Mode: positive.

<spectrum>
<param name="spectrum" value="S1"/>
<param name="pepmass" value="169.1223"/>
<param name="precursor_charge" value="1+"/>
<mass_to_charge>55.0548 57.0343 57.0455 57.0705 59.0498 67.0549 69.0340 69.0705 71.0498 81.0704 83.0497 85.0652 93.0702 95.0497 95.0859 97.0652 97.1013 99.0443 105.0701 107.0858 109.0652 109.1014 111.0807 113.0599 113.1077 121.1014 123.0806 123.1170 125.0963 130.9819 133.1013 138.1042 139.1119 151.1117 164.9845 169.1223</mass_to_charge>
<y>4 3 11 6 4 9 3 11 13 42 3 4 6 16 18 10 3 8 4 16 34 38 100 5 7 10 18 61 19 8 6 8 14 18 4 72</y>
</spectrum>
C10H17O2+; most likely C10H16O2 as [M+H]+. No structure assigned. Estimated probability 0.80. Retention time: 5.5 min.
Annotated peaks: m/z 169.1223 C10H17O2+ (precursor); m/z 151.1117 C10H15O+; m/z 139.1119 C9H15O+; m/z 133.1013 C10H13+; m/z 125.0963 C8H13O+; m/z 123.1170 C9H15+; m/z 123.0806 C8H11O+; m/z 121.1014 C9H13+; m/z 113.0599 C6H9O2+; m/z 111.0807 C7H11O+; m/z 109.1014 C8H13+; m/z 109.0652 C7H9O+; m/z 107.0858 C8H11+; m/z 99.0443 C5H7O2+; m/z 97.0652 C6H9O+; m/z 95.0859 C7H11+; m/z 95.0497 C6H7O+; m/z 93.0702 C7H9+; m/z 81.0704 C6H9+; m/z 71.0498 C4H7O+; m/z 69.0705 C5H9+; m/z 67.0549 C5H7+; m/z 57.0705 C4H9+

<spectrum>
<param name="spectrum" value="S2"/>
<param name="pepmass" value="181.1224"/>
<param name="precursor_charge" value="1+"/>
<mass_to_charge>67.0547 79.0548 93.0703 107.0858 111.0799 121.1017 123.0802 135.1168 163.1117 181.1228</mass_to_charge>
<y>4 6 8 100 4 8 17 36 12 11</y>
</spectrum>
C11H17O2+; most likely C11H16O2 as [M+H]+. No structure assigned. Estimated probability 0.97. Retention time: 6.1 min.
Candidates for C11H16O2 [M+H]+, with the chance of each: Dihydroactinidiolide, CC1(C)CCCC2(C)OC(=O)C=C12, p=0.07; 1-methyl-4-oxatricyclo[4.3.1.13,8]undecan-5-one, CC12CC3CC(C1)OC(=O)C(C3)C2, p=0.04; Myrtenyl formate, CC1(C)C2CC=C(COC=O)C1C2, p=0.03; not listed, p=0.86
Annotated peaks: m/z 181.1228 C11H17O2+ (precursor); m/z 163.1117 C11H15O+; m/z 135.1168 C10H15+; m/z 123.0802 C8H11O+; m/z 121.1017 C9H13+; m/z 107.0858 C8H11+; m/z 93.0703 C7H9+; m/z 79.0548 C6H7+

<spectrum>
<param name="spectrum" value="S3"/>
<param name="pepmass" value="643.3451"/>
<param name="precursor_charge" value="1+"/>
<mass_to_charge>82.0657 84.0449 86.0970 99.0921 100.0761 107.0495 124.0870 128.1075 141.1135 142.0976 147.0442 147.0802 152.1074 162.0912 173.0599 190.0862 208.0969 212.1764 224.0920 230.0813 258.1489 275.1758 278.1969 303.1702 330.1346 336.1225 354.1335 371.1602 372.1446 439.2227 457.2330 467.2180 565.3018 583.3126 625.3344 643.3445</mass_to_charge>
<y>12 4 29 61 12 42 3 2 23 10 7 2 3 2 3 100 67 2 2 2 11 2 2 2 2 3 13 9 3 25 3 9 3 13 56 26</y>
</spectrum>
C32H47N6O8+; most likely C32H46N6O8 as [M+H]+. No structure assigned. Estimated probability 0.92. Retention time: 5.3 min.
Annotated peaks: m/z 643.3445 C32H47N6O8+ (precursor); m/z 625.3344 C32H45N6O7+; m/z 583.3126 C31H43N4O7+; m/z 467.2180 C26H31N2O6+; m/z 371.1602 C20H23N2O5+; m/z 354.1335 C20H20NO5+; m/z 258.1489 C16H20NO2+; m/z 208.0969 C11H14NO3+; m/z 190.0862 C11H12NO2+; m/z 147.0442 C9H7O2+; m/z 142.0976 C6H12N3O+; m/z 141.1135 C6H13N4+; m/z 107.0495 C7H7O+; m/z 100.0761 C5H10NO+; m/z 99.0921 C5H11N2+; m/z 86.0970 C5H12N+; m/z 84.0449 C4H6NO+; m/z 82.0657 C5H8N+

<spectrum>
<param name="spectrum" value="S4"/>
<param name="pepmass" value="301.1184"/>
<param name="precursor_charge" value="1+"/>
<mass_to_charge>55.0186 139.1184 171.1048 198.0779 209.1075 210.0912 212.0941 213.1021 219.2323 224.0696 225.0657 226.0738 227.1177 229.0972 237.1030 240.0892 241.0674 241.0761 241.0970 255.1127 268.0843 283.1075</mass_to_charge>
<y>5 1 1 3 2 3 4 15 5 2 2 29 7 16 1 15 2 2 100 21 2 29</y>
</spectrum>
C16H17N2O4+; most likely C16H16N2O4 as [M+H]+. No structure assigned. Estimated probability 0.91. Retention time: 5.8 min.
Candidates for C16H16N2O4 [M+H]+, with the chance of each: C=CC1=C(C)C(=CC2=NC(=O)C(CCC(=O)O)=C2C)NC1=O, p=0.14; not listed, p=0.86
Annotated peaks: m/z 283.1075 C16H15N2O3+; m/z 255.1127 C15H15N2O2+; m/z 241.0970 C14H13N2O2+; m/z 240.0892 C14H12N2O2+•; m/z 229.0972 C13H13N2O2+; m/z 227.1177 C14H15N2O+; m/z 226.0738 C13H10N2O2+•; m/z 213.1021 C13H13N2O+; m/z 55.0186 C3H3O+

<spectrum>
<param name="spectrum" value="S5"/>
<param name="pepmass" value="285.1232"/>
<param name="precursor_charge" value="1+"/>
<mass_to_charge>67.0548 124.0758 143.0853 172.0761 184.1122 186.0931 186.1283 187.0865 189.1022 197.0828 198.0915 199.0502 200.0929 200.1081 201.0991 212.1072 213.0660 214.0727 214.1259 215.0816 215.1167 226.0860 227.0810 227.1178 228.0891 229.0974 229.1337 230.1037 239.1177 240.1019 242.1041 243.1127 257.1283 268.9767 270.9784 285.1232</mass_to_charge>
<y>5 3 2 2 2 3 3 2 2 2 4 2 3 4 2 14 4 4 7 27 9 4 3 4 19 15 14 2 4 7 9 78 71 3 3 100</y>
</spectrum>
Ion formula C16H17N2O3+; adduct and structure open. Estimated probability 0.99. Retention time: 6.0 min.
Annotated peaks: m/z 285.1232 C16H17N2O3+ (precursor); m/z 257.1283 C15H17N2O2+; m/z 243.1127 C14H15N2O2+; m/z 240.1019 C15H14NO2+; m/z 239.1177 C15H15N2O+; m/z 229.1337 C14H17N2O+; m/z 229.0974 C13H13N2O2+; m/z 228.0891 C13H12N2O2+•; m/z 227.1178 C14H15N2O+; m/z 227.0810 C13H11N2O2+; m/z 226.0860 C14H12NO2+; m/z 215.0816 C12H11N2O2+; m/z 213.0660 C12H9N2O2+; m/z 212.1072 C14H14NO+; m/z 200.1081 C13H14NO+; m/z 198.0915 C13H12NO+; m/z 67.0548 C5H7+

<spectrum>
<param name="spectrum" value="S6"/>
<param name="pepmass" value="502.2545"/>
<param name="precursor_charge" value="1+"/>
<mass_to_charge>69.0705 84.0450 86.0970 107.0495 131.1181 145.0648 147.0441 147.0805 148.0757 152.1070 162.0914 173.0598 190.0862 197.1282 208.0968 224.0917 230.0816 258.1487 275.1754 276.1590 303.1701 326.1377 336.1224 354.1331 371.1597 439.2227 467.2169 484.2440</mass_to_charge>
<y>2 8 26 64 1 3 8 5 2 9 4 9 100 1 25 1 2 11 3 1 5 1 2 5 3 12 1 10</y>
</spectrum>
Ion formula C26H36N3O7+; adduct and structure open. Another ion of the same compound would help confirm this. Estimated probability 0.93. Retention time: 6.0 min.
Annotated peaks: m/z 484.2440 C26H34N3O6+; m/z 439.2227 C25H31N2O5+; m/z 303.1701 C17H23N2O3+; m/z 258.1487 C16H20NO2+; m/z 208.0968 C11H14NO3+; m/z 190.0862 C11H12NO2+; m/z 173.0598 C11H9O2+; m/z 162.0914 C10H12NO+; m/z 152.1070 C9H14NO+; m/z 147.0805 C10H11O+; m/z 147.0441 C9H7O2+; m/z 107.0495 C7H7O+; m/z 86.0970 C5H12N+; m/z 84.0450 C4H6NO+

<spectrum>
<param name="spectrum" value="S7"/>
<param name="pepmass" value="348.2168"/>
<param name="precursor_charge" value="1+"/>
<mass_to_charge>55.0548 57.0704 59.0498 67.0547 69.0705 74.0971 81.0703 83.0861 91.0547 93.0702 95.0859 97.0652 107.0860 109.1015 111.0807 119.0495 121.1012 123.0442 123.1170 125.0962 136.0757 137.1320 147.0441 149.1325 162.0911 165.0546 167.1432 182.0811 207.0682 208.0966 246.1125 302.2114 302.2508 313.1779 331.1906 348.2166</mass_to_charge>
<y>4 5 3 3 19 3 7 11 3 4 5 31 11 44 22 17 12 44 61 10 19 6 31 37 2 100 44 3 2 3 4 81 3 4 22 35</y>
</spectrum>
Ion formula C20H30NO4+; adduct and structure open. Estimated probability 0.99. Retention time: 5.9 min.
Annotated peaks: m/z 348.2166 C20H30NO4+ (precursor); m/z 331.1906 C20H27O4+; m/z 302.2114 C19H28NO2+; m/z 246.1125 C14H16NO3+; m/z 167.1432 C11H19O+; m/z 165.0546 C9H9O3+; m/z 149.1325 C11H17+; m/z 147.0441 C9H7O2+; m/z 137.1320 C10H17+; m/z 136.0757 C8H10NO+; m/z 125.0962 C8H13O+; m/z 123.1170 C9H15+; m/z 123.0442 C7H7O2+; m/z 121.1012 C9H13+; m/z 119.0495 C8H7O+; m/z 111.0807 C7H11O+; m/z 109.1015 C8H13+; m/z 107.0860 C8H11+; m/z 97.0652 C6H9O+; m/z 95.0859 C7H11+; m/z 93.0702 C7H9+; m/z 83.0861 C6H11+; m/z 81.0703 C6H9+; m/z 69.0705 C5H9+; m/z 57.0704 C4H9+; m/z 55.0548 C4H7+

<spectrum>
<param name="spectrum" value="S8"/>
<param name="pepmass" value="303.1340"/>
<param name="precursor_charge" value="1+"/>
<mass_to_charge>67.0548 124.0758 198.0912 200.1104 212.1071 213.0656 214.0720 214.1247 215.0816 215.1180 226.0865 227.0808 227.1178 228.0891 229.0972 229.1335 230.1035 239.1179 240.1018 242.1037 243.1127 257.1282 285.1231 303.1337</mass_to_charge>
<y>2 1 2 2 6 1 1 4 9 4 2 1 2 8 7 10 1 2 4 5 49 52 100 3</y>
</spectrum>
Ion formula C16H19N2O4+; adduct and structure open. Estimated probability 1.00. Retention time: 5.9 min.
Annotated peaks: m/z 303.1337 C16H19N2O4+ (precursor); m/z 285.1231 C16H17N2O3+; m/z 257.1282 C15H17N2O2+; m/z 243.1127 C14H15N2O2+; m/z 240.1018 C15H14NO2+; m/z 229.1335 C14H17N2O+; m/z 229.0972 C13H13N2O2+; m/z 215.1180 C13H15N2O+; m/z 215.0816 C12H11N2O2+; m/z 212.1071 C14H14NO+

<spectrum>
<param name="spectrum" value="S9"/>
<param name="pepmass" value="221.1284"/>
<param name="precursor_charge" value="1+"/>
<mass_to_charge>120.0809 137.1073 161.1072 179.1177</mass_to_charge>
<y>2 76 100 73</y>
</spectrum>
C12H17N2O2+; most likely C12H16N2O2 as [M+H]+. No structure assigned. Estimated probability 1.00. Retention time: 5.4 min.
Candidates for C12H16N2O2 [M+H]+, with the chance of each: N-(2-acetamido-4,5-dimethylphenyl)acetamide, CC(=O)Nc1cc(C)c(C)cc1NC(C)=O, p=0.30; not listed, p=0.70
Annotated peaks: m/z 179.1177 C10H15N2O+; m/z 161.1072 C10H13N2+; m/z 137.1073 C8H13N2+

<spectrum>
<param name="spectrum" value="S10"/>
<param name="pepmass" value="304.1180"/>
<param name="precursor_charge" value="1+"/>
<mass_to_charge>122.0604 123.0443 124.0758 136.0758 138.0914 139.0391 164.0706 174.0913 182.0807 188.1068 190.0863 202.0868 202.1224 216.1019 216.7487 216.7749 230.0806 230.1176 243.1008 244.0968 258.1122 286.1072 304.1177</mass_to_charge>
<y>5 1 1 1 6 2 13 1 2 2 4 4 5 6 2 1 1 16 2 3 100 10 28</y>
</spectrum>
C16H18NO5+; most likely C16H17NO5 as [M+H]+. No structure assigned. Estimated probability 0.71. Retention time: 5.2 min.
Annotated peaks: m/z 304.1177 C16H18NO5+ (precursor); m/z 286.1072 C16H16NO4+; m/z 258.1122 C15H16NO3+; m/z 230.1176 C14H16NO2+; m/z 216.1019 C13H14NO2+; m/z 202.1224 C13H16NO+; m/z 164.0706 C9H10NO2+; m/z 138.0914 C8H12NO+; m/z 122.0604 C7H8NO+

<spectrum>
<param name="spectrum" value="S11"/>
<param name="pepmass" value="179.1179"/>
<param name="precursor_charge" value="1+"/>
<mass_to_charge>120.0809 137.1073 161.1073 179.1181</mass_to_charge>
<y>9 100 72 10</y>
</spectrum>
Ion formula C10H15N2O+; adduct and structure open. Estimated probability 1.00. Retention time: 5.4 min.
Annotated peaks: m/z 179.1181 C10H15N2O+ (precursor); m/z 161.1073 C10H13N2+; m/z 137.1073 C8H13N2+; m/z 120.0809 C8H10N+

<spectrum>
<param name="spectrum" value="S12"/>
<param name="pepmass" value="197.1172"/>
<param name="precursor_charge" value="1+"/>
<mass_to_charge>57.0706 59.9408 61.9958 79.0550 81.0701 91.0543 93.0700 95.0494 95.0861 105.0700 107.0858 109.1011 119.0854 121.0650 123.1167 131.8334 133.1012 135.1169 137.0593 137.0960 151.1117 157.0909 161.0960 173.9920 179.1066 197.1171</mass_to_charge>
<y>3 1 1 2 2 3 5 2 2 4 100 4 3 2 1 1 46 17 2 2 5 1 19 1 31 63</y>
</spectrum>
C11H16O3, seen as [M+H]+. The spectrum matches Loliolide, CC1(C)CC(O)CC2(C)OC(=O)C=C12 (MSI level 2). Retention time: 5.3 min.
Annotated peaks: m/z 197.1171 C11H17O3+ (precursor); m/z 179.1066 C11H15O2+; m/z 161.0960 C11H13O+; m/z 151.1117 C10H15O+; m/z 137.0960 C9H13O+; m/z 137.0593 C8H9O2+; m/z 135.1169 C10H15+; m/z 133.1012 C10H13+; m/z 123.1167 C9H15+; m/z 121.0650 C8H9O+; m/z 119.0854 C9H11+; m/z 109.1011 C8H13+; m/z 107.0858 C8H11+; m/z 105.0700 C8H9+; m/z 95.0861 C7H11+; m/z 95.0494 C6H7O+; m/z 93.0700 C7H9+; m/z 91.0543 C7H7+; m/z 81.0701 C6H9+; m/z 79.0550 C6H7+

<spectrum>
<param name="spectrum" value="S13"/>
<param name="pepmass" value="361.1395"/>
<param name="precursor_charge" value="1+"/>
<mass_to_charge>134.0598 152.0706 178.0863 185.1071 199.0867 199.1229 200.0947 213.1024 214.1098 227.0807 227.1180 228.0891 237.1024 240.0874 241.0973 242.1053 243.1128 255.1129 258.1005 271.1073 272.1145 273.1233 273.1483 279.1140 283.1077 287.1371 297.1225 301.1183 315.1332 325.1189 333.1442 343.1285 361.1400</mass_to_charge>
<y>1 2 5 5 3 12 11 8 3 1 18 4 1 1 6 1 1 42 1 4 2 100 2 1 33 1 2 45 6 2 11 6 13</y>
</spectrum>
C18H21N2O6+; most likely C18H20N2O6 as [M+H]+. No structure assigned. Estimated probability 0.96. Retention time: 5.2 min.
Candidates for C18H20N2O6 [M+H]+, with the chance of each: CC1=C(CCC(=O)O)C(=Cc2[nH]c(C=O)c(C)c2CCC(=O)O)NC1=O (in silico), p=0.09; Cc1c(-c2[nH]c(C=O)c(CCC(=O)O)c2C)[nH]c(C=O)c1CCC(=O)O (in silico), p=0.03; Cc1c(C=O)[nH]c(-c2[nH]c(C=O)c(C)c2CCC(=O)O)c1CCC(=O)O (in silico), p=0.03; not listed, p=0.85
Annotated peaks: m/z 361.1400 C18H21N2O6+ (precursor); m/z 343.1285 C18H19N2O5+; m/z 333.1442 C17H21N2O5+; m/z 301.1183 C16H17N2O4+; m/z 283.1077 C16H15N2O3+; m/z 273.1233 C15H17N2O3+; m/z 271.1073 C15H15N2O3+; m/z 255.1129 C15H15N2O2+; m/z 241.0973 C14H13N2O2+; m/z 227.1180 C14H15N2O+; m/z 213.1024 C13H13N2O+; m/z 200.0947 C12H12N2O+•; m/z 199.1229 C13H15N2+; m/z 185.1071 C12H13N2+; m/z 178.0863 C10H12NO2+

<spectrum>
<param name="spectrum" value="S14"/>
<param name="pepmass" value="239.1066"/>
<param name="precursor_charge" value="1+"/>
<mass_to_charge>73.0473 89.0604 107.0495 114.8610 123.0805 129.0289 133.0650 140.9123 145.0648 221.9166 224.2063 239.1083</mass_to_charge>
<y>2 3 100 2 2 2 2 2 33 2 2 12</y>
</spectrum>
Ion formula C16H15O2+; adduct and structure open. Estimated probability 1.00. Retention time: 5.5 min.
Annotated peaks: m/z 239.1083 C16H15O2+ (precursor); m/z 145.0648 C10H9O+; m/z 107.0495 C7H7O+

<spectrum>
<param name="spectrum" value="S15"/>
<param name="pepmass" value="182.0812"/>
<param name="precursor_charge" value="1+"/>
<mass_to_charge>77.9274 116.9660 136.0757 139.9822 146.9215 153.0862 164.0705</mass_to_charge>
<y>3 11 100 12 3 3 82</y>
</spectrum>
Ion formula C9H12NO3+; adduct and structure open. Estimated probability 1.00. Retention time: 6.0 min.
Annotated peaks: m/z 164.0705 C9H10NO2+; m/z 136.0757 C8H10NO+

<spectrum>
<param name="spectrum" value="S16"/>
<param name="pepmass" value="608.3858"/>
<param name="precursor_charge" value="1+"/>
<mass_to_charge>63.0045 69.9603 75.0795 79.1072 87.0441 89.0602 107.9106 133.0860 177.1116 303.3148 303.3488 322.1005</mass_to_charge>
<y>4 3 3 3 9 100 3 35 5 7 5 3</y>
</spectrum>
HO-PEG13-OH, OCCOCCOCCOCCOCCOCCOCCOCCOCCOCCOCCOCCOCCO; C26H54O14, [M+NH4]+. No standard was run. Estimated probability 0.95. Retention time: 5.2 min.
Candidates for C26H54O14 [M+NH4]+, with the chance of each: HO-PEG13-OH, OCCOCCOCCOCCOCCOCCOCCOCCOCCOCCOCCOCCOCCO, p=0.95; not listed, p=0.05
Annotated peaks: m/z 177.1116 C8H17O4+ from *CCOCCOCCOCCO; m/z 133.0860 C6H13O3+ from *CCOCCOCCO; m/z 89.0602 C4H9O2+ from *CCOCCO; m/z 87.0441 C4H7O2+

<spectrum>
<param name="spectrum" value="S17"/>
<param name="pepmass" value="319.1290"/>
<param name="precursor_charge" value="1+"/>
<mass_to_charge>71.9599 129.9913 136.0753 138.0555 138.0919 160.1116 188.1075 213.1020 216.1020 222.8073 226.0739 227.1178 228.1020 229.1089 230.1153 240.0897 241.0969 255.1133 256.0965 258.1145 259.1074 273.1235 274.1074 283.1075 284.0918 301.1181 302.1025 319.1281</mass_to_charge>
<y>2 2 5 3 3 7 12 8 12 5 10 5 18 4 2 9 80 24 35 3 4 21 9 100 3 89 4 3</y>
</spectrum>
C16H19N2O5+; most likely C16H18N2O5 as [M+H]+. No structure assigned. Estimated probability 0.96. Retention time: 6.1 min.
Annotated peaks: m/z 319.1281 C16H19N2O5+ (precursor); m/z 301.1181 C16H17N2O4+; m/z 283.1075 C16H15N2O3+; m/z 274.1074 C15H16NO4+; m/z 273.1235 C15H17N2O3+; m/z 259.1074 C14H15N2O3+; m/z 256.0965 C15H14NO3+; m/z 255.1133 C15H15N2O2+; m/z 241.0969 C14H13N2O2+; m/z 228.1020 C14H14NO2+; m/z 227.1178 C14H15N2O+; m/z 226.0739 C13H10N2O2+•; m/z 216.1020 C13H14NO2+; m/z 213.1020 C13H13N2O+; m/z 188.1075 C12H14NO+; m/z 160.1116 C11H14N+; m/z 136.0753 C8H10NO+

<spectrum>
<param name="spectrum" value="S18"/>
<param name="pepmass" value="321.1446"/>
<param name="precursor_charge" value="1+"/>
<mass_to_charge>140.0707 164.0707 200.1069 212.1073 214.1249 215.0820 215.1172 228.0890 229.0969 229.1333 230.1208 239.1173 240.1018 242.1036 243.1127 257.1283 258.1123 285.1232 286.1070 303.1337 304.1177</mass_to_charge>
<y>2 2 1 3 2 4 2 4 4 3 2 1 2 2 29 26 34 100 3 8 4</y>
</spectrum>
C16H21N2O5+; most likely C16H20N2O5 as [M+H]+. No structure assigned. Estimated probability 0.89. Retention time: 5.9 min.
Annotated peaks: m/z 303.1337 C16H19N2O4+; m/z 285.1232 C16H17N2O3+; m/z 258.1123 C15H16NO3+; m/z 257.1283 C15H17N2O2+; m/z 243.1127 C14H15N2O2+; m/z 215.0820 C12H11N2O2+

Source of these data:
Sample origin: Nodularia sphaerocarpa PCC 7804
Acquired on: Q Exactive HF
Setting: shaking flask culture
Material: culture supernatant
Extract: solid phase extraction
Title: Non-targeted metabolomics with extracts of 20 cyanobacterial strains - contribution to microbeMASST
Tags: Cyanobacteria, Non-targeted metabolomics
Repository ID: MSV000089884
